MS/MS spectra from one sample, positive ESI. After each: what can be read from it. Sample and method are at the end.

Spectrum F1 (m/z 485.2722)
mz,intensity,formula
70.0651,100,C4H8N+
86.0963,6,C5H12N+
101.0709,15,C4H9N2O+
127.0866,4,C6H11N2O+
129.0658,22,C5H9N2O2+
132.1018,5,C6H14NO2+
141.0658,4,C6H9N2O2+
155.0814,5,C7H11N2O2+
186.0872,14,C7H12N3O3+
197.1281,4,
229.1303,8,C9H17N4O3+
229.1542,94,C11H21N2O3+
243.1337,5,C11H19N2O4+
257.1234,7,C10H17N4O4+
Call: The ion is C21H37N6O7+. Another ion of the same compound would help confirm this. Estimated probability 0.92. Retention time: 3.8 min.

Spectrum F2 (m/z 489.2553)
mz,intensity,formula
70.0651,21,C4H8N+
72.0807,26,C4H10N+
84.0443,42,C4H6NO+
86.0963,100,C5H12N+
102.0549,26,C4H8NO2+
120.0808,7,C8H10N+
132.1017,6,C6H14NO2+
167.0811,6,C8H11N2O2+
231.0974,10,C9H15N2O5+
231.1701,15,C11H23N2O3+
241.0816,6,C10H13N2O5+
243.1335,9,C11H19N2O4+
259.0920,15,C10H15N2O6+
354.1640,5,
Call: Likely formula C21H36N4O9 ([M+H]+, ion C21H37N4O9+). Likely class: Polypeptides. Estimated probability 0.98. Retention time: 3.8 min.

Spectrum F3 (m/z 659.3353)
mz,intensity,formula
70.0651,35,C4H8N+
84.0443,29,C4H6NO+
86.0963,100,C5H12N+
88.0392,26,C3H6NO2+
101.0709,11,C4H9N2O+
143.0450,13,C5H7N2O3+
185.0555,26,C7H9N2O4+
213.0501,10,C8H9N2O5+
230.0769,53,C8H12N3O5+
242.1497,11,C11H20N3O3+
299.1711,16,
317.1815,20,
343.1606,22,
471.2187,11,C19H31N6O8+
Call: Likely formula C27H46N8O11 ([M+H]+, ion C27H47N8O11+). Likely class: Polypeptides. Estimated probability 0.99. Retention time: 3.8 min.

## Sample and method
Sample origin: Homo sapiens
MS platform: Q Exactive
Clinical group: cystic fibrosis
Treatment: before Trikafta
Project: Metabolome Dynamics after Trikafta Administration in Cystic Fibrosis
Tags: Cystic fibrosis, TRIKAFTA
